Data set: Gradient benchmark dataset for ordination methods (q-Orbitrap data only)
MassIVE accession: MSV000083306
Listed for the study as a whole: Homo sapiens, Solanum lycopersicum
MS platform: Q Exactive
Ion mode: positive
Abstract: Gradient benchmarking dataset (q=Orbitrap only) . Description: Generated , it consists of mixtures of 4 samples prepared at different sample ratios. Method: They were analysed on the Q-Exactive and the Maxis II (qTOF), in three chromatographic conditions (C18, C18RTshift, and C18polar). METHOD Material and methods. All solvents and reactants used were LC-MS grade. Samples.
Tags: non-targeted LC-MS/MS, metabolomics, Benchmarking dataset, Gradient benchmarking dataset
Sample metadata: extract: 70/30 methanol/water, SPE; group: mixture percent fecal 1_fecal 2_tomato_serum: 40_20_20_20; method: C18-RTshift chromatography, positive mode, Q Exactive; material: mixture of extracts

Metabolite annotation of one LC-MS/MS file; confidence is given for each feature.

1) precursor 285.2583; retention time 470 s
(285.2573 1.00) "C21H33+ (precursor)"
(81.0701 0.57) "C6H9+"
(95.0856 0.51) "C7H11+"
(71.0859 0.31) "C5H11+"
(85.1013 0.29) "C6H13+"
(109.1012 0.27) "C8H13+"
(121.1012 0.25)
(141.1273 0.24)
(113.0961 0.24)
(271.2268 0.24)
(131.0855 0.24) "C10H11+"
(133.1011 0.23)
(97.1012 0.23) "C7H13+"
(105.0700 0.22) "C8H9+"
(119.0855 0.22) "C9H11+"
(83.0857 0.21) "C6H11+"
(93.0700 0.20) "C7H9+"
(145.1012 0.19) "C11H13+"
(123.1168 0.19)
(107.0855 0.18) "C8H11+"
(147.1169 0.18) "C11H15+"
(91.0543 0.17) "C7H7+"
(173.1329 0.16) "C13H17+"
(135.1169 0.15)
(161.1324 0.15) "C12H17+"
(159.1168 0.14) "C12H15+"
(79.0545 0.14) "C6H7+"
(267.2679 0.11)
(217.1952 0.10) "C16H25+ loss of C5H8"
(175.1480 0.10) "C13H19+"
(111.1168 0.10) "C8H15+"
(261.8948 0.10)
(187.1487 0.10) "C14H19+ loss of C7H14"
(189.1639 0.09) "C14H21+ loss of C7H12"
(233.9004 0.09)
(203.1786 0.09) "C15H23+ loss of C6H10"
Best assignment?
Ion formula C21H33+; adduct and structure open. Estimated probability 0.96.

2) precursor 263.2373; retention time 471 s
(263.2370 1.00) "C18H31O+ (precursor)"
(81.0701 0.98) "C6H9+"
(95.0856 0.94) "C7H11+"
(109.1013 0.54) "C8H13+"
(245.2264 0.47) "C18H29+ loss of H2O"
(121.1012 0.27)
(93.0700 0.24) "C7H9+"
(133.1012 0.24)
(123.1167 0.24)
(83.0857 0.20) "C6H11+"
(79.0544 0.20) "C6H7+"
(161.1325 0.20) "C12H17+"
(135.1167 0.17)
(107.0857 0.16) "C8H11+"
(163.1483 0.16) "C12H19+"
(147.1169 0.15) "C11H15+"
(91.0543 0.15) "C7H7+"
(119.0855 0.14) "C9H11+"
(175.1480 0.13) "C13H19+ loss of C5H12O"
(105.0697 0.13) "C8H9+"
(149.1326 0.13) "C11H17+"
(97.1012 0.12) "C7H13+"
(165.1637 0.11) "C12H21+ loss of C6H10O"
(97.0650 0.09) "C6H9O+"
(151.1482 0.09) "C11H19+"
(137.1325 0.08) "C10H17+"
(189.1634 0.07) "C14H21+ loss of C4H10O"
(71.0857 0.07) "C5H11+"
(179.1792 0.06) "C13H23+ loss of C5H8O"
(99.0804 0.05) "C6H11O+"
(111.0805 0.05) "C7H11O+"
(113.0961 0.03)
(85.1013 0.03)
(151.1118 0.03)
(85.0648 0.03)
(123.0807 0.03)
What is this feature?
Ion formula C18H31O+; adduct and structure open. Estimated probability 1.00.

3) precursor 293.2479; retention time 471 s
(81.0701 1.00) "C6H9+"
(95.0855 0.97) "C7H11+"
(113.0597 0.70) "C6H9O2+"
(85.0285 0.63) "C4H5O2+"
(109.1012 0.45) "C8H13+"
(93.0699 0.43) "C7H9+"
(95.0491 0.43) "C6H7O+"
(293.2474 0.42) "C19H33O2+ (precursor)"
(79.0544 0.34) "C6H7+"
(107.0855 0.32) "C8H11+"
(121.1012 0.29)
(135.1168 0.23)
(71.0495 0.22) "C4H7O+"
(87.0442 0.22) "C4H7O2+"
(91.0543 0.21) "C7H7+"
(83.0858 0.21) "C6H11+"
(119.0856 0.20) "C9H11+"
(97.1012 0.17) "C7H13+"
(133.1013 0.17)
(105.0700 0.17) "C8H9+"
(123.1170 0.16)
(131.0853 0.16) "C10H11+"
(81.0337 0.16) "C5H5O+"
(275.2372 0.13) "C19H31O+ loss of H2O"
(145.1010 0.12) "C11H13+"
(159.1169 0.11) "C12H15+"
(257.2272 0.11) "C19H29+ loss of 2 H2O"
(149.1326 0.09) "C11H17+"
(83.0493 0.09) "C5H7O+"
(147.1161 0.09) "C11H15+"
(173.1323 0.08)
(111.1169 0.08) "C8H15+"
(117.0700 0.08) "C9H9+"
(97.0647 0.08) "C6H9O+"
(107.0493 0.07) "C7H7O+"
(135.0804 0.07) "C9H11O+"
Annotation?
Ion formula C19H33O2+; adduct and structure open. Estimated probability 1.00.
Possible structures for C19H32O2 [M+H]+ (probability): 1-hydroxynonadeca-2,5,10-trien-4-one, CCCCCCCCC=CCCCC=CC(=O)C=CCO (8%) | not listed (92%)

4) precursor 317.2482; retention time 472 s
(317.2473 1.00) "C21H33O2+ (precursor)"
(95.0856 0.62) "C7H11+"
(81.0701 0.44) "C6H9+"
(93.0700 0.43) "C7H9+"
(85.0285 0.41) "C4H5O2+"
(145.1015 0.38) "C11H13+"
(131.0854 0.34) "C10H11+"
(109.1014 0.30) "C8H13+"
(121.1010 0.30)
(91.0543 0.30) "C7H7+"
(105.0699 0.28) "C8H9+"
(133.1011 0.28)
(119.0856 0.26) "C9H11+"
(79.0544 0.26) "C6H7+"
(159.1166 0.25) "C12H15+"
(257.2267 0.25) "C19H29+ loss of C2H4O2"
(107.0857 0.24) "C8H11+"
(299.2368 0.23) "C21H31O+ loss of H2O"
(135.1167 0.21)
(95.0492 0.20) "C6H7O+"
(281.2267 0.18) "C21H29+ loss of 2 H2O"
(147.1166 0.18) "C11H15+"
(173.1329 0.17) "C13H17+"
(243.2109 0.15) "C18H27+ loss of C3H6O2"
(117.0699 0.15) "C9H9+"
(81.0338 0.15) "C5H5O+"
(175.1481 0.14) "C13H19+"
(123.1167 0.12)
(149.1323 0.10) "C11H17+"
(161.1325 0.10) "C12H17+"
(255.2106 0.10) "C19H27+ loss of C2H6O2"
(171.1168 0.09) "C13H15+"
(217.1950 0.09) "C16H25+"
(113.0595 0.09) "C6H9O2+"
(199.1480 0.09) "C15H19+"
(185.1324 0.08) "C14H17+"
Identity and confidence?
Ion formula C21H33O2+; adduct and structure open. Estimated probability 1.00.

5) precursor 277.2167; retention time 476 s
(277.2163 1.00) "C18H29O2+ (precursor)"
(93.0699 0.92) "C7H9+"
(135.1168 0.64)
(107.0856 0.60) "C8H11+"
(79.0545 0.58) "C6H7+"
(81.0701 0.56) "C6H9+"
(121.1012 0.53)
(95.0856 0.48) "C7H11+"
(179.1431 0.40) "C12H19O+ loss of C6H10O"
(91.0543 0.26) "C7H7+"
(71.0859 0.24) "C5H11+"
(105.0699 0.23) "C8H9+"
(149.1327 0.20) "C11H17+"
(99.0804 0.18) "C6H11O+"
(119.0855 0.18) "C9H11+"
(109.1013 0.17) "C8H13+"
(133.1012 0.16)
(151.1116 0.16) "C10H15O+"
(95.0492 0.14) "C6H7O+"
(161.1325 0.13) "C12H17+"
(147.1167 0.11) "C11H15+"
(83.0856 0.11) "C6H11+"
(131.0855 0.08) "C10H11+"
(259.2056 0.07) "C18H27O+ loss of H2O"
(145.1012 0.07) "C11H13+"
(97.1012 0.06) "C7H13+"
(97.0648 0.06) "C6H9O+"
(163.1116 0.06) "C11H15O+"
(175.1480 0.06) "C13H19+"
(83.0493 0.05) "C5H7O+"
(109.0649 0.05) "C7H9O+"
(221.1535 0.05) "C14H21O2+ loss of C4H8"
(163.1481 0.05) "C12H19+"
(81.0336 0.05) "C5H5O+"
(159.1169 0.05) "C12H15+"
(123.1167 0.04)
What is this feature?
Ion formula C18H29O2+; adduct and structure open. Possibly formed in the source. Estimated probability 1.00.

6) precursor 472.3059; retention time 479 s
(81.0701 1.00) "C6H9+"
(95.0856 0.97) "C7H11+"
(93.0700 0.57) "C7H9+"
(319.2629 0.43) "C21H35O2+"
(79.0544 0.42) "C6H7+"
(109.1012 0.41) "C8H13+"
(107.0855 0.41) "C8H11+"
(121.1012 0.41)
(301.2528 0.38) "C21H33O+"
(119.0855 0.26) "C9H11+"
(133.1013 0.26)
(91.0543 0.23) "C7H7+"
(105.0699 0.23) "C8H9+"
(154.0502 0.21) "C7H8NO3+"
(131.0855 0.21) "C10H11+"
(135.1171 0.20)
(147.1169 0.18) "C11H15+"
(83.0857 0.16) "C6H11+"
(149.1327 0.16) "C11H17+"
(111.0440 0.15) "C6H7O2+"
(123.1169 0.15)
(161.1328 0.13) "C12H17+"
(145.1014 0.13) "C11H13+"
(117.0701 0.12) "C9H9+"
(283.2428 0.12) "C21H31+"
(173.1323 0.12) "C13H17+"
(137.1329 0.12) "C10H17+"
(163.1479 0.11) "C12H19+"
(171.1168 0.10) "C13H15+"
(175.1481 0.10) "C13H19+"
(135.0802 0.10) "C9H11O+"
(136.0392 0.09) "C7H6NO2+"
(157.1014 0.09) "C12H13+"
(83.0492 0.09) "C5H7O+"
(97.1011 0.09) "C7H13+"
(149.0961 0.08) "C10H13O+"
What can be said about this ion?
Ion formula C28H42NO5+; adduct and structure open. Estimated probability 0.95.

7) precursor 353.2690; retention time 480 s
(113.0598 1.00) "C6H9O2+"
(95.0492 0.86) "C6H7O+"
(95.0856 0.70) "C7H11+"
(81.0701 0.68) "C6H9+"
(109.1013 0.66) "C8H13+"
(275.2371 0.58) "C19H31O+ loss of C2H6O3"
(257.2263 0.35) "C19H29+ loss of C2H8O4"
(193.1953 0.26) "C14H25+"
(123.1170 0.26)
(103.0390 0.26) "C4H7O3+"
(121.1012 0.25)
(97.1012 0.23) "C7H13+"
(293.2474 0.18) "C19H33O2+ loss of C2H4O2"
(83.0857 0.18) "C6H11+"
(87.0442 0.18) "C4H7O2+"
(219.2110 0.17) "C16H27+"
(81.0337 0.17) "C5H5O+"
(135.1168 0.14)
(159.1168 0.14) "C12H15+"
(111.1169 0.14) "C8H15+"
(107.0854 0.14) "C8H11+"
(211.1699 0.13) "C13H23O2+"
(131.0852 0.13) "C10H11+"
(93.0700 0.13) "C7H9+"
(137.1326 0.12) "C10H17+"
(335.2589 0.12) "C21H35O3+ loss of H2O"
(79.0543 0.11) "C6H7+"
(91.0541 0.11) "C7H7+"
(85.0284 0.11) "C4H5O2+"
(193.1586 0.11) "C13H21O+"
(133.1013 0.10)
(173.1323 0.09) "C13H17+"
(145.1011 0.08) "C11H13+"
(105.0699 0.08) "C8H9+"
(119.0856 0.08) "C9H11+"
(336.2986 0.08)
Annotation?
Ion formula C21H37O4+; adduct and structure open. Estimated probability 0.99.
Possible structures for C21H36O4 [M+H]+ (probability): Persenone C, CCC=CCCCCCCCCCC=CC(=O)CC(O)COC(C)=O (35%) | not listed (65%)

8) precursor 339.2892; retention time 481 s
(95.0856 1.00) "C7H11+"
(81.0701 0.96) "C6H9+"
(109.1013 0.50) "C8H13+"
(121.1012 0.36)
(83.0857 0.29) "C6H11+"
(93.0700 0.26) "C7H9+"
(135.1168 0.24)
(79.0545 0.22) "C6H7+"
(97.1012 0.21) "C7H13+"
(123.1169 0.19)
(339.2878 0.18) "C21H39O3+ (precursor)"
(107.0856 0.17) "C8H11+"
(149.1327 0.09) "C11H17+"
(111.1168 0.06) "C8H15+"
(137.1326 0.06) "C10H17+"
(279.2688 0.06) "C19H35O+ loss of C2H4O2"
(261.2581 0.05) "C19H33+ loss of C2H6O3"
(113.0598 0.05) "C6H9O2+"
(163.1482 0.04)
(71.0494 0.04)
(95.0493 0.03)
(71.0858 0.03)
(97.0648 0.03)
(91.0543 0.03)
(85.1014 0.02)
(85.0649 0.02)
(321.2798 0.02)
(111.0806 0.02)
(151.1486 0.02)
(219.2113 0.02)
(165.1637 0.02)
(101.0600 0.02)
(177.1645 0.02)
(83.0493 0.01)
(119.0857 0.01)
(81.0338 0.01)
Identity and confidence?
Likely formula C21H40O4 ([M+H-H2O]+, ion C21H39O3+). Estimated probability 0.94.

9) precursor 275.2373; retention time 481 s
(95.0492 1.00) "C6H7O+"
(81.0337 0.29) "C5H5O+"
(275.2370 0.16) "C19H31O+ (precursor)"
(81.0701 0.10) "C6H9+"
(107.0492 0.09) "C7H7O+"
(95.0856 0.08) "C7H11+"
(79.0545 0.07) "C6H7+"
(193.1586 0.07) "C13H21O+ loss of C6H10"
(91.0543 0.06) "C7H7+"
(93.0699 0.06) "C7H9+"
(121.1012 0.04)
(179.1431 0.04)
(83.0857 0.03)
(109.1012 0.03)
(131.0856 0.03)
(105.0700 0.03)
(121.0648 0.03)
(107.0856 0.03)
(135.1169 0.02)
(119.0855 0.02)
(133.1011 0.02)
(109.0649 0.02)
(145.1012 0.02)
(117.0700 0.02)
(163.1118 0.02)
(257.2268 0.02)
(159.1171 0.02)
(97.1011 0.02)
(173.1321 0.01)
(83.0495 0.01)
(135.0807 0.01)
(123.1169 0.01)
(177.1282 0.01)
Which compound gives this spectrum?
Ion formula C19H31O+; adduct and structure open. Estimated probability 0.99.

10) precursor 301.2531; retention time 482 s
(301.2524 1.00) "C21H33O+ (precursor)"
(81.0701 1.00) "C6H9+"
(95.0856 0.93) "C7H11+"
(81.0337 0.54) "C5H5O+"
(109.1013 0.44) "C8H13+"
(93.0700 0.38) "C7H9+"
(79.0545 0.32) "C6H7+"
(91.0543 0.31) "C7H7+"
(105.0700 0.31) "C8H9+"
(121.1011 0.29)
(119.0855 0.29) "C9H11+"
(133.1012 0.25)
(131.0855 0.24) "C10H11+"
(145.1012 0.23) "C11H13+"
(107.0855 0.21) "C8H11+"
(147.1169 0.17) "C11H15+"
(123.1168 0.17)
(283.2421 0.15) "C21H31+ loss of H2O"
(95.0493 0.14) "C6H7O+"
(135.1166 0.14)
(161.1325 0.13) "C12H17+"
(159.1170 0.13) "C12H15+"
(117.0698 0.12) "C9H9+"
(121.0649 0.12) "C8H9O+"
(173.1329 0.10) "C13H17+"
(97.0648 0.10) "C6H9O+"
(83.0858 0.09) "C6H11+"
(149.1328 0.09) "C11H17+"
(157.1010 0.08) "C12H13+"
(171.1171 0.08) "C13H15+"
(187.1479 0.08) "C14H19+"
(129.0700 0.08) "C10H9+"
(149.0964 0.08) "C10H13O+"
(175.1485 0.07) "C13H19+"
(185.1321 0.07) "C14H17+"
(123.0803 0.07) "C8H11O+"
Which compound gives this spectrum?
Ion formula C21H33O+; adduct and structure open. Estimated probability 0.99.

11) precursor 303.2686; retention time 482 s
(303.2679 1.00) "C21H35O+ (precursor)"
(285.2575 0.64) "C21H33+ loss of H2O"
(95.0856 0.58) "C7H11+"
(121.1012 0.50)
(81.0701 0.48) "C6H9+"
(93.0699 0.40) "C7H9+"
(133.1012 0.36)
(91.0543 0.35) "C7H7+"
(105.0700 0.33) "C8H9+"
(145.1012 0.33) "C11H13+"
(119.0856 0.33) "C9H11+"
(131.0855 0.32) "C10H11+"
(135.1168 0.31)
(159.1170 0.29) "C12H15+"
(173.1325 0.28) "C13H17+"
(107.0855 0.28) "C8H11+"
(109.1012 0.27) "C8H13+"
(79.0544 0.24) "C6H7+"
(81.0337 0.23) "C5H5O+"
(147.1169 0.22) "C11H15+"
(161.1325 0.19) "C12H17+"
(187.1482 0.19) "C14H19+"
(83.0857 0.17) "C6H11+"
(189.1638 0.17) "C14H21+"
(149.1326 0.14) "C11H17+"
(175.1482 0.13) "C13H19+"
(97.1012 0.12) "C7H13+"
(123.1166 0.12)
(117.0700 0.10) "C9H9+"
(95.0492 0.09) "C6H7O+"
(203.1793 0.09) "C15H23+"
(201.1638 0.09) "C15H21+"
(229.1944 0.08) "C17H25+ loss of C4H10O"
(163.1480 0.08) "C12H19+"
(97.0649 0.08) "C6H9O+"
(259.2420 0.08) "C19H31+ loss of C2H4O"
Identity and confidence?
Ion formula C21H35O+; adduct and structure open. Estimated probability 1.00.

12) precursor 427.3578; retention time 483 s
(165.0911 1.00) "C10H13O2+"
(149.0962 0.61) "C10H13O+"
(203.1066 0.46) "C13H15O2+"
(427.3573 0.23) "C29H47O2+ (precursor)"
(189.0910 0.16) "C12H13O2+"
(81.0700 0.14) "C6H9+"
(95.0855 0.11) "C7H11+"
(109.1011 0.09) "C8H13+"
(93.0699 0.08) "C7H9+"
(83.0856 0.07) "C6H11+"
(121.1012 0.07)
(137.0962 0.06) "C9H13O+"
(191.1065 0.06) "C12H15O2+"
(107.0855 0.06) "C8H11+"
(205.1226 0.06) "C13H17O2+"
(217.1224 0.06) "C14H17O2+"
(79.0545 0.06) "C6H7+"
(144.0809 0.05)
(97.1011 0.05) "C7H13+"
(231.1382 0.05) "C15H19O2+"
(177.0908 0.05) "C11H13O2+"
(85.0286 0.04)
(135.1168 0.04)
(71.0858 0.03)
(291.2316 0.03)
(91.0541 0.03)
(245.1539 0.03)
(119.0856 0.03)
(263.2729 0.03)
(111.1167 0.02)
(123.1168 0.02)
(189.1273 0.02)
(137.0595 0.02)
(105.0700 0.02)
(175.1118 0.02)
(133.1014 0.02)
What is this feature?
Ion formula C29H47O2+; adduct and structure open. Estimated probability 0.98.

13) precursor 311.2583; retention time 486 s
(95.0856 1.00) "C7H11+"
(81.0701 0.86) "C6H9+"
(109.1012 0.34) "C8H13+"
(121.1012 0.24)
(93.0700 0.23) "C7H9+"
(79.0544 0.19) "C6H7+"
(83.0857 0.19) "C6H11+"
(135.1168 0.18)
(107.0856 0.12) "C8H11+"
(97.1012 0.11) "C7H13+"
(123.1168 0.10)
(149.1326 0.06) "C11H17+"
(71.0494 0.04) "C4H7O+"
(137.1324 0.04)
(251.2368 0.04)
(111.1168 0.04)
(233.2266 0.03)
(151.1481 0.03)
(91.0544 0.03)
(97.0648 0.03)
(71.0858 0.03)
(163.1484 0.02)
(111.0805 0.01)
(83.0493 0.01)
(85.1014 0.01)
(85.0648 0.01)
(311.2581 0.01) "C19H35O3+ (precursor)"
(101.0599 0.01)
Best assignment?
Ion formula C19H35O3+; adduct and structure open. Class: Fatty Acyls. Estimated probability 1.00.

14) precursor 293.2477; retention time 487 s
(113.0597 1.00) "C6H9O2+"
(95.0492 0.33) "C6H7O+"
(293.2477 0.23) "C19H33O2+ (precursor)"
(95.0855 0.14) "C7H11+"
(81.0700 0.14) "C6H9+"
(87.0442 0.08) "C4H7O2+"
(109.1013 0.06) "C8H13+"
(79.0544 0.04) "C6H7+"
(93.0699 0.04) "C7H9+"
(81.0337 0.04) "C5H5O+"
(107.0856 0.04) "C8H11+"
(121.1013 0.03)
(83.0857 0.03)
(135.1169 0.03)
(91.0542 0.02)
(71.0494 0.02)
(123.1167 0.02)
(97.0649 0.02)
(97.1011 0.02)
(105.0700 0.01)
(85.0285 0.01)
(119.0857 0.01)
(133.1010 0.01)
(275.2371 0.01)
(149.1325 0.01)
What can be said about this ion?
Ion formula C19H33O2+; adduct and structure open. Estimated probability 1.00.

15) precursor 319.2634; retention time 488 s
(81.0701 1.00) "C6H9+"
(95.0856 0.89) "C7H11+"
(93.0699 0.84) "C7H9+"
(319.2632 0.76) "C21H35O2+ (precursor)"
(79.0545 0.57) "C6H7+"
(135.1167 0.57)
(109.1012 0.50) "C8H13+"
(107.0856 0.50) "C8H11+"
(121.1012 0.49)
(91.0542 0.42) "C7H7+"
(113.0597 0.40) "C6H9O2+"
(105.0699 0.36) "C8H9+"
(133.1012 0.35)
(119.0854 0.35) "C9H11+"
(149.1326 0.32) "C11H17+"
(87.0441 0.31) "C4H7O2+"
(147.1167 0.25) "C11H15+"
(95.0490 0.23) "C6H7O+"
(301.2520 0.23) "C21H33O+ loss of H2O"
(131.0854 0.23) "C10H11+"
(145.1015 0.21) "C11H13+"
(161.1328 0.20) "C12H17+"
(159.1172 0.20) "C12H15+"
(123.1171 0.17)
(163.1488 0.17) "C12H19+"
(81.0336 0.16) "C5H5O+"
(165.0913 0.15) "C10H13O2+"
(173.1324 0.13) "C13H17+"
(175.1484 0.13) "C13H19+"
(83.0857 0.12) "C6H11+"
(117.0700 0.12) "C9H9+"
(185.1321 0.09)
(283.2419 0.09) "C21H31+ loss of 2 H2O"
(97.1010 0.08) "C7H13+"
(187.1486 0.08) "C14H19+"
(137.1321 0.08) "C10H17+"
What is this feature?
Ion formula C21H35O2+; adduct and structure open. Estimated probability 1.00.

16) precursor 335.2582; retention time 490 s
(95.0492 1.00) "C6H7O+"
(81.0337 0.53) "C5H5O+"
(275.2370 0.37) "C19H31O+ loss of C2H4O2"
(107.0491 0.24) "C7H7O+"
(81.0701 0.24) "C6H9+"
(95.0855 0.18) "C7H11+"
(109.1014 0.12) "C8H13+"
(79.0545 0.11) "C6H7+"
(93.0700 0.08) "C7H9+"
(119.0855 0.07) "C9H11+"
(335.2577 0.07) "C21H35O3+ (precursor)"
(107.0854 0.06) "C8H11+"
(123.1169 0.06)
(105.0700 0.06) "C8H9+"
(121.1009 0.06)
(97.1013 0.05) "C7H13+"
(83.0857 0.05) "C6H11+"
(91.0542 0.05) "C7H7+"
(131.0856 0.05) "C10H11+"
(257.2255 0.05)
(159.1170 0.04) "C12H15+"
(149.1330 0.04) "C11H17+"
(145.1016 0.04)
(135.1171 0.03)
(133.1012 0.03)
(147.1165 0.03)
(83.0493 0.03)
(123.0803 0.02)
(220.7438 0.02)
(109.0646 0.02)
(173.1330 0.02)
(265.0734 0.02)
(193.1957 0.02)
(161.1322 0.02)
(188.2305 0.02)
(73.0485 0.02)
Annotation?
Ion formula C21H35O3+; adduct and structure open. Estimated probability 1.00.

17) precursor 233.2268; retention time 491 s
(81.0701 1.00) "C6H9+"
(233.2266 0.98) "C17H29+ (precursor)"
(95.0856 0.89) "C7H11+"
(121.1012 0.86)
(93.0699 0.59) "C7H9+"
(135.1169 0.58)
(79.0545 0.41) "C6H7+"
(107.0855 0.36) "C8H11+"
(109.1012 0.33) "C8H13+"
(149.1326 0.21) "C11H17+ loss of C6H12"
(123.1168 0.15)
(83.0857 0.13) "C6H11+"
(137.1326 0.11) "C10H17+ loss of C7H12"
(163.1482 0.07) "C12H19+ loss of C5H10"
(151.1486 0.06) "C11H19+ loss of C6H10"
(97.1013 0.06) "C7H13+"
(91.0544 0.06) "C7H7+"
(95.0495 0.05)
(177.1641 0.05) "C13H21+ loss of C4H8"
(191.1795 0.02)
(105.0698 0.02)
(145.1005 0.02)
(111.1169 0.02)
(165.1636 0.01)
(133.1011 0.01)
(119.0856 0.01)
(109.0650 0.01)
(71.0859 0.01)
(81.0339 0.01)
(215.1786 0.01)
(173.1333 0.01)
(147.1170 0.01)
(85.1011 0.01)
Identity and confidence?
Ion formula C17H29+; adduct and structure open. Estimated probability 1.00.

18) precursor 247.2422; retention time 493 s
(121.1012 1.00)
(135.1169 0.63)
(247.2424 0.59) "C18H31+ (precursor)"
(93.0700 0.44) "C7H9+"
(81.0701 0.32) "C6H9+"
(79.0545 0.32) "C6H7+"
(95.0856 0.27) "C7H11+"
(149.1325 0.19) "C11H17+ loss of C7H14"
(107.0856 0.18) "C8H11+"
(124.0870 0.16)
(109.1012 0.14) "C8H13+"
(83.0856 0.07) "C6H11+"
(91.0542 0.04) "C7H7+"
(123.1168 0.04)
(97.1012 0.04)
(151.1481 0.04)
(163.1483 0.03)
(165.1636 0.03)
(201.1645 0.02)
(95.0490 0.02)
(137.1329 0.02)
(177.1638 0.01)
(119.0854 0.01)
(159.1163 0.01)
(105.0695 0.01)
(98.9845 0.01)
(148.0869 0.01)
(137.1234 0.01)
(116.9636 0.01)
(224.9817 0.01)
(220.7563 0.01)
(116.9843 0.01)
(198.8633 0.01)
(120.9943 0.01)
(85.0690 0.01)
What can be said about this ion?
Ion formula C18H31+; adduct and structure open. Estimated probability 1.00.
